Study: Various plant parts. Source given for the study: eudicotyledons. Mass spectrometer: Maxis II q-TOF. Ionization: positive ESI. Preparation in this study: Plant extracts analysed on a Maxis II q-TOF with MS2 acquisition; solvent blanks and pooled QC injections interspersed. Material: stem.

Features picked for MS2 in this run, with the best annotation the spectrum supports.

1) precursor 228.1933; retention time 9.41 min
(95.0858, 46.1) C7H11+; (109.1005, 54.8) C8H13+; (133.0995, 19.6) C10H13+ (loss of C3H13NO2); (149.1309, 14.7) C11H17+ (loss of C2H9NO2); (168.0357, 34.4); (175.1484, 100.0) C13H19+ (loss of 2 H2O + NH3); (176.1516, 17.6); (193.1576, 86.9) C13H21O+ (loss of H2O + NH3); (211.1696, 62.8) C13H23O2+ (loss of NH3); (228.1937, 79.4) C13H26NO2+ precursor
-> The ion is C13H26NO2+. Likely class: Fatty Acyls.

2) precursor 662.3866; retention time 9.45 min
(267.1718, 60.7) C19H23O+; (285.1859, 44.2) C19H25O2+; (295.1681, 78.8) C20H23O2+; (313.1797, 100.0) C20H25O3+; (331.1889, 28.1) C20H27O4+; (373.2044, 19.9); (557.3124, 70.4) C32H45O8+; (558.3134, 31.6); (585.3418, 79.6) C34H49O8+ (loss of C2H7NO2); (586.3472, 36.0)
-> C36H56NO10+; most likely C36H52O10 as [M+NH4]+. No structure assigned. Likely class: Prenol lipids.

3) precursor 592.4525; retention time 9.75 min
(85.0302, 19.1); (127.0386, 7.1) C6H7O3+; (145.0488, 28.2) C6H9O4+; (149.1334, 7.4) C11H17+; (163.0593, 11.5) C6H11O5+; (215.1782, 7.0) C16H23+; (257.2251, 9.8) C19H29+; (297.2563, 23.3) C22H33+; (395.3675, 100.0) C29H47+; (396.3703, 32.6)
-> [M+NH4]+ of C35H58O6: Stigmasterol glucoside, CCC(C=CC(C)C1CCC2C3CC=C4CC(OC5OC(CO)C(O)C(O)C5O)CCC4(C)C3CCC12C)C(C)C, or an isomer much like it.
Possible structures for C35H58O6 [M+NH4]+ (probability): Stigmasterol glucoside, CCC(C=CC(C)C1CCC2C3CC=C4CC(OC5OC(CO)C(O)C(O)C5O)CCC4(C)C3CCC12C)C(C)C (41%) | not listed (59%)

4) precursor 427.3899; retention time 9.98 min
(109.1015, 25.6) C8H13+; (149.1322, 21.8) C11H17+; (163.1453, 31.4); (191.1779, 59.4) C14H23+; (205.1941, 20.6) C15H25+; (219.2104, 30.2) C16H27+; (409.3803, 40.6) C30H49+ (loss of H2O); (410.3839, 18.6); (425.3753, 32.2); (427.3929, 100.0) C30H51O+ precursor
-> The ion is C30H51O+. Likely class: Prenol lipids.

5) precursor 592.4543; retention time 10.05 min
(147.1172, 8.3) C11H15+; (161.1315, 9.4) C12H17+; (175.1469, 7.1) C13H19+; (255.2096, 8.0) C19H27+; (257.2241, 7.5) C19H29+; (283.2409, 8.3) C21H31+; (297.2551, 31.8) C22H33+; (298.2590, 8.1); (395.3665, 100.0) C29H47+; (396.3688, 28.1)
-> Formula C35H58O6, ion [M+NH4]+. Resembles Stigmasterol glucoside (CCC(C=CC(C)C1CCC2C3CC=C4CC(OC5OC(CO)C(O)C(O)C5O)CCC4(C)C3CCC12C)C(C)C) but not peak for peak; possibly an isomer. (Lipids and lipid-like molecules > Steroids and steroid derivatives)

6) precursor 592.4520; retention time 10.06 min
(135.1173, 5.3) C10H15+; (147.1156, 7.3) C11H15+; (159.1169, 6.0) C12H15+; (161.1314, 14.7) C12H17+; (257.2240, 10.9) C19H29+; (271.2406, 5.3) C20H31+; (297.2570, 28.9) C22H33+; (298.2610, 6.7); (395.3659, 100.0) C29H47+; (396.3680, 33.2)
-> [M+NH4]+ of C35H58O6: Stigmasterol glucoside, CCC(C=CC(C)C1CCC2C3CC=C4CC(OC5OC(CO)C(O)C(O)C5O)CCC4(C)C3CCC12C)C(C)C, or an isomer much like it.
Possible structures for C35H58O6 [M+NH4]+ (probability): Stigmasterol glucoside, CCC(C=CC(C)C1CCC2C3CC=C4CC(OC5OC(CO)C(O)C(O)C5O)CCC4(C)C3CCC12C)C(C)C (42%) | not listed (58%)

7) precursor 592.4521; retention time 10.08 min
(147.1171, 10.2) C11H15+; (149.1309, 6.6) C11H17+; (161.1323, 13.0) C12H17+; (175.1463, 6.2) C13H19+; (257.2226, 11.8); (297.2551, 28.0) C22H33+; (298.2616, 6.7); (311.2725, 6.0) C23H35+; (395.3660, 100.0) C29H47+; (396.3707, 33.1)
-> Level 3: C35H58O6 | [M+NH4]+ | Stigmasterol glucoside or isomer | CCC(C=CC(C)C1CCC2C3CC=C4CC(OC5OC(CO)C(O)C(O)C5O)CCC4(C)C3CCC12C)C(C)C. Belongs to Steroids and steroid derivatives.

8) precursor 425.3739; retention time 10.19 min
(109.1017, 18.3) C8H13+; (123.1157, 22.0) C9H15+; (229.1936, 39.2) C17H25+; (241.1928, 22.2) C18H25+; (247.2035, 64.2) C17H27O+; (259.2031, 35.7) C18H27O+; (273.2205, 15.6) C19H29O+; (407.3695, 26.2) C30H47+ (loss of H2O); (423.3469, 15.0); (425.3754, 100.0) C30H49O+ precursor
-> The ion is C30H49O+.

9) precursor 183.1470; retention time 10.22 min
(72.0827, 23.4); (82.0721, 5.7); (97.9683, 6.7); (125.0595, 5.3); (125.0941, 6.6) C8H13O+ (loss of C2H6N2); (141.1349, 4.9); (156.1376, 100.0) C9H18NO+ (loss of HCN); (157.1367, 19.7); (166.0947, 9.5); (183.1469, 53.0) C10H19N2O+ precursor
-> C10H19N2O+; most likely C10H18N2O as [M+H]+. No structure assigned.
Possible structures (probability): N-(1-cyano-2-methylpropyl)-3-methylbutanamide, CC(C)CC(=O)NC(C#N)C(C)C as [M+H]+ (8%) | Valrocemide, CCCC(CCC)C(=O)NCC(N)=O as [M+H-H2O]+ (4%) | N-(1-cyano-2-methylpropyl)-2,2-dimethylpropanamide, CC(C)C(C#N)NC(=O)C(C)(C)C as [M+H]+ (4%) | not listed (84%)

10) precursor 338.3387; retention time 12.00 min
(83.0866, 8.6) C6H11+; (97.1028, 11.5) C7H13+; (109.1012, 6.5) C8H13+; (114.0914, 8.5) C6H12NO+; (135.1161, 7.8) C10H15+; (149.1306, 7.2) C11H17+; (303.3025, 18.8) C22H39+ (loss of H2O + NH3); (321.3129, 33.9) C22H41O+ (loss of NH3); (322.3137, 7.2); (338.3398, 100.0) C22H44NO+ precursor
-> The ion is C22H44NO+. Likely class: Fatty Acyls.

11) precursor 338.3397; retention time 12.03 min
(83.0872, 6.8) C6H11+; (97.1017, 9.0) C7H13+; (111.1169, 6.4) C8H15+; (114.0912, 5.8) C6H12NO+; (135.1163, 6.3) C10H15+; (149.1318, 5.7) C11H17+; (303.3031, 14.0) C22H39+ (loss of H2O + NH3); (321.3138, 24.4) C22H41O+ (loss of NH3); (322.3171, 6.7); (338.3412, 100.0) C22H44NO+ precursor
-> The ion is C22H44NO+. Likely class: Fatty Acyls.

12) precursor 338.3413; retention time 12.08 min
(83.0881, 5.8); (97.1025, 8.5) C7H13+; (111.1182, 5.7) C8H15+; (114.0919, 4.6) C6H12NO+; (135.1170, 6.3) C10H15+; (149.1330, 5.6) C11H17+; (303.3050, 14.2) C22H39+ (loss of H2O + NH3); (321.3162, 26.5) C22H41O+ (loss of NH3); (322.3190, 6.5); (338.3443, 100.0) C22H44NO+ precursor
-> The ion is C22H44NO+. Likely class: Fatty Acyls.

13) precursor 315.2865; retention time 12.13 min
(71.0884, 11.9); (73.0307, 34.7); (91.0403, 100.0) C3H7O3+; (113.1335, 17.8) C8H17+; (149.0575, 5.6); (203.1618, 6.7) C11H23O3+; (255.2387, 2.5); (298.3213, 2.6)
-> C19H39O3+; most likely C19H38O3 as [M+H]+. No structure assigned. Likely class: Fatty Acyls.
Possible structures for C19H38O3 [M+H]+ (probability): 2-ethylhexyl 3-(2-ethylhexoxy)propanoate, CCCCC(CC)COCCC(=O)OCC(CC)CCCC (10%) | not listed (90%)

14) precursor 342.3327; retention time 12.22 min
(85.1031, 40.3); (163.1471, 36.3) C12H19+; (185.1539, 53.0) C11H21O2+; (199.1674, 46.5) C12H23O2+; (213.1861, 46.0) C13H25O2+; (227.1996, 36.0) C14H27O2+; (241.2145, 35.4) C15H29O2+; (289.2846, 35.8); (307.2968, 53.3) C21H39O+ (loss of H2O + NH3); (325.3105, 100.0) C21H41O2+ (loss of NH3)
-> The ion is C21H44NO2+.
Possible structures for C21H40O2 [M+NH4]+ (probability): 10-[(1R,2S)-2-octylcyclopropyl]decanoic acid, CCCCCCCCC1CC1CCCCCCCCCC(=O)O (10%) | not listed (90%)

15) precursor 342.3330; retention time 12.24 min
(139.1116, 35.7) C9H15O+; (153.1270, 37.5) C10H17O+; (171.1366, 40.2) C10H19O2+; (185.1521, 33.8) C11H21O2+; (199.1677, 37.6) C12H23O2+; (213.1836, 39.1) C13H25O2+; (255.2299, 35.2) C16H31O2+ (loss of C5H13N); (269.2457, 40.6) C17H33O2+ (loss of C4H11N); (307.2978, 50.0) C21H39O+ (loss of H2O + NH3); (325.3094, 100.0) C21H41O2+ (loss of NH3)
-> The ion is C21H44NO2+.

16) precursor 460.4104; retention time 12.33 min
(109.1012, 36.4) C8H13+; (123.1168, 22.6) C9H15+; (135.1167, 21.9) C10H15+; (149.1326, 22.0) C11H17+; (153.1274, 23.1) C10H17O+; (163.1477, 19.7) C12H19+; (191.1789, 35.9) C14H23+; (425.3769, 100.0) C30H49O+ (loss of H2O + NH3); (426.3785, 36.4); (443.3904, 28.4) C30H51O2+ (loss of NH3)
-> C30H54NO2+; most likely C30H50O2 as [M+NH4]+. No structure assigned.

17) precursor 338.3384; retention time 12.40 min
(83.0872, 7.6) C6H11+; (97.1018, 9.5) C7H13+; (135.1171, 5.9) C10H15+; (142.1212, 6.2) C8H16NO+; (170.1512, 5.3); (226.2165, 5.5) C14H28NO+; (303.3021, 12.6) C22H39+ (loss of H2O + NH3); (321.3146, 20.8) C22H41O+ (loss of NH3); (322.3147, 6.1); (338.3397, 100.0) C22H44NO+ precursor
-> The ion is C22H44NO+. Likely class: Fatty Acyls.

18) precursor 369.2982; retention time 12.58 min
(99.0450, 14.7) C5H7O2+; (127.0398, 100.0) C6H7O3+; (128.0425, 6.2); (145.0495, 22.4) C6H9O4+; (257.1733, 5.3) C14H25O4+
-> C22H41O4+; most likely C22H40O4 as [M+H]+. No structure assigned. Likely class: Fatty Acyls.

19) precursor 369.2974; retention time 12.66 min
(99.0444, 18.2) C5H7O2+; (113.1324, 2.3); (127.0389, 100.0) C6H7O3+; (128.0425, 7.0); (145.0493, 25.6) C6H9O4+; (146.0513, 2.2); (257.1721, 4.7) C14H25O4+
-> C22H41O4+; most likely C22H40O4 as [M+H]+. No structure assigned. Likely class: Fatty Acyls.

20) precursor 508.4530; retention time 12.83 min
(89.0607, 20.5); (133.0856, 18.9); (177.1107, 9.8); (239.1472, 27.1) C10H23O6+; (240.1493, 2.8); (341.3375, 3.8); (491.4292, 100.0) C28H59O6+ (loss of NH3); (492.4326, 32.5); (493.4299, 4.0); (508.4545, 26.5) C28H62NO6+ precursor
-> C28H62NO6+; most likely C28H58O6 as [M+NH4]+. No structure assigned. Likely class: Organooxygen compounds.
Possible structures for C28H58O6 [M+NH4]+ (probability): 2-[2-[2-[2-(2-octadecoxyethoxy)ethoxy]ethoxy]ethoxy]ethanol, CCCCCCCCCCCCCCCCCCOCCOCCOCCOCCOCCO (44%) | not listed (56%)

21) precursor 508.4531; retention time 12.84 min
(89.0606, 18.1); (133.0861, 19.2); (177.1098, 9.6); (195.1197, 4.0); (239.1464, 23.8) C10H23O6+; (341.3340, 4.0); (491.4303, 100.0) C28H59O6+ (loss of NH3); (492.4316, 31.1); (493.4391, 6.6); (508.4540, 28.8) C28H62NO6+ precursor
-> C28H62NO6+; most likely C28H58O6 as [M+NH4]+. No structure assigned. Likely class: Organooxygen compounds.
Possible structures for C28H58O6 [M+NH4]+ (probability): 2-[2-[2-[2-(2-octadecoxyethoxy)ethoxy]ethoxy]ethoxy]ethanol, CCCCCCCCCCCCCCCCCCOCCOCCOCCOCCOCCO (44%) | not listed (56%)

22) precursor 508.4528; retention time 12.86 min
(89.0607, 12.3); (133.0852, 23.4); (177.1115, 15.5); (239.1489, 16.6) C10H23O6+; (341.3421, 6.3); (381.2313, 5.6); (465.3670, 5.5); (491.4291, 100.0) C28H59O6+ (loss of NH3); (492.4343, 40.6); (508.4533, 28.1) C28H62NO6+ precursor
-> C28H62NO6+; most likely C28H58O6 as [M+NH4]+. No structure assigned. Likely class: Organooxygen compounds.
Possible structures for C28H58O6 [M+NH4]+ (probability): 2-[2-[2-[2-(2-octadecoxyethoxy)ethoxy]ethoxy]ethoxy]ethanol, CCCCCCCCCCCCCCCCCCOCCOCCOCCOCCOCCO (44%) | not listed (56%)

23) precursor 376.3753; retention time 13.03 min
(71.0875, 5.8); (85.1020, 5.4) C6H13+; (89.0611, 40.1); (107.0706, 100.0) C4H11O3+; (108.0759, 2.7); (113.1312, 4.0) C8H17+; (127.1476, 4.9) C9H19+; (253.2884, 4.1); (359.3513, 61.1) C22H47O3+ (loss of NH3); (360.3575, 17.9)
-> C22H50NO3+; most likely C22H46O3 as [M+NH4]+. No structure assigned.
Possible structures for C22H46O3 [M+NH4]+ (probability): 2-(2-octadecoxyethoxy)ethanol, CCCCCCCCCCCCCCCCCCOCCOCCO (43%) | 2-[2-(16-methylheptadecoxy)ethoxy]ethanol, CC(C)CCCCCCCCCCCCCCCOCCOCCO (3%) | not listed (54%)

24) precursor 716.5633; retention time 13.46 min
(272.2545, 3.5); (282.2773, 3.5); (536.5018, 29.7) C34H66NO3+; (537.5097, 11.6); (554.5135, 100.0) C34H68NO4+; (555.5168, 41.9); (556.5186, 7.1)
-> [M+H-H2O]+ of HexCer 34:0;O4, C40H79NO10.

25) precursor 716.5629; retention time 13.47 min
(272.2560, 3.3); (282.2772, 4.1) C18H36NO+; (536.5039, 32.4) C34H66NO3+; (537.5060, 12.4); (554.5141, 100.0) C34H68NO4+; (555.5171, 41.7); (556.5189, 6.2)
-> [M+H-H2O]+ of HexCer 34:0;O4, C40H79NO10.

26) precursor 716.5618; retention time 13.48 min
(272.2570, 3.4); (282.2766, 4.3) C18H36NO+; (518.4941, 2.1); (536.5033, 33.5) C34H66NO3+; (537.5065, 11.6); (554.5141, 100.0) C34H68NO4+; (555.5175, 40.8); (556.5193, 7.6)
-> [M+H-H2O]+ of HexCer 34:0;O4, C40H79NO10.

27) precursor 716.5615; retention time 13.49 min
(272.2557, 2.9); (282.2769, 3.6); (536.5022, 33.8) C34H66NO3+; (537.5063, 12.3); (554.5148, 100.0) C34H68NO4+; (555.5163, 42.1); (556.5198, 8.5)
-> [M+H-H2O]+ of HexCer 34:0;O4, C40H79NO10.

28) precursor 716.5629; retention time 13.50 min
(272.2572, 2.9); (282.2777, 3.9); (536.5020, 32.7) C34H66NO3+; (537.5054, 11.2); (538.5106, 2.2); (554.5146, 100.0) C34H68NO4+; (555.5173, 40.0); (556.5198, 8.4)
-> [M+H-H2O]+ of HexCer 34:0;O4, C40H79NO10.

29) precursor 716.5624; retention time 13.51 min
(272.2560, 2.8); (282.2774, 3.2); (536.5028, 34.8) C34H66NO3+; (537.5062, 11.4); (538.5132, 2.0); (554.5139, 100.0) C34H68NO4+; (555.5157, 43.2); (556.5203, 8.0)
-> [M+H-H2O]+ of HexCer 34:0;O4, C40H79NO10.

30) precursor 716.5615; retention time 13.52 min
(272.2569, 2.8); (282.2795, 3.1); (536.5029, 34.2) C34H66NO3+; (537.5071, 11.1); (538.5102, 2.4); (554.5139, 100.0) C34H68NO4+; (555.5177, 41.0); (556.5197, 7.3)
-> [M+H-H2O]+ of HexCer 34:0;O4, C40H79NO10.

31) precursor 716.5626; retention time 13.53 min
(272.2576, 2.4); (282.2772, 3.2); (308.2967, 2.0); (536.5028, 31.8) C34H66NO3+; (537.5071, 11.5); (554.5137, 100.0) C34H68NO4+; (555.5183, 41.6); (556.5200, 9.0)
-> [M+H-H2O]+ of HexCer 34:0;O4, C40H79NO10.

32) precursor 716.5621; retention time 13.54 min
(264.2651, 2.1); (282.2781, 3.1); (308.2930, 2.7); (536.5030, 27.2) C34H66NO3+; (537.5087, 8.3); (554.5138, 100.0) C34H68NO4+; (555.5177, 39.3); (556.5207, 10.3)
-> [M+H-H2O]+ of HexCer 34:0;O4, C40H79NO10.

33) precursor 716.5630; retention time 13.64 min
(272.2584, 4.0) C16H34NO2+; (282.2791, 4.3) C18H36NO+; (536.5027, 33.1) C34H66NO3+; (536.5628, 2.3); (537.5088, 10.9); (554.5130, 100.0) C34H68NO4+; (554.5959, 2.5); (555.5172, 36.8); (556.5200, 8.1)
-> [M+H-H2O]+ of HexCer 34:0;O4, C40H79NO10.

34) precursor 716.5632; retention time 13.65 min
(272.2574, 3.6); (282.2789, 3.2); (536.5025, 29.4) C34H66NO3+; (537.5073, 11.9); (554.5140, 100.0) C34H68NO4+; (555.5198, 39.7); (556.5203, 4.4)
-> [M+H-H2O]+ of HexCer 34:0;O4, C40H79NO10.

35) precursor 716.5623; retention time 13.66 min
(272.2592, 2.7); (282.2791, 3.6); (536.5023, 33.4) C34H66NO3+; (537.5072, 11.2); (554.5137, 100.0) C34H68NO4+; (555.5180, 40.6); (556.5181, 8.7)
-> [M+H-H2O]+ of HexCer 34:0;O4, C40H79NO10.

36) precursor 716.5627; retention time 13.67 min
(272.2563, 3.2); (282.2786, 3.4); (536.5035, 32.9) C34H66NO3+; (536.5662, 2.6); (537.5058, 12.0); (538.5134, 2.4); (554.5139, 100.0) C34H68NO4+; (555.5176, 40.5); (556.5208, 6.8); (716.5594, 2.0) C40H78NO9+ precursor
-> [M+H-H2O]+ of HexCer 34:0;O4, C40H79NO10.

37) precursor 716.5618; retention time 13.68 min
(272.2570, 3.2); (282.2780, 2.5); (536.5035, 33.0) C34H66NO3+; (537.5089, 11.0); (554.5150, 100.0) C34H68NO4+; (555.5179, 36.0); (556.5213, 8.1)
-> [M+H-H2O]+ of HexCer 34:0;O4, C40H79NO10.

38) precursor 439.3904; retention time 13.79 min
(121.1021, 16.5) C9H13+; (123.1174, 19.5) C9H15+; (149.1327, 39.1) C11H17+; (175.1483, 14.4) C13H19+; (205.1942, 15.8) C15H25+; (219.2086, 23.5) C16H27+; (231.2109, 27.4) C17H27+; (315.2653, 12.6) C22H35O+; (421.3817, 52.7) C31H49+ (loss of H2O); (439.3907, 100.0) C31H51O+ precursor
-> The ion is C31H51O+.
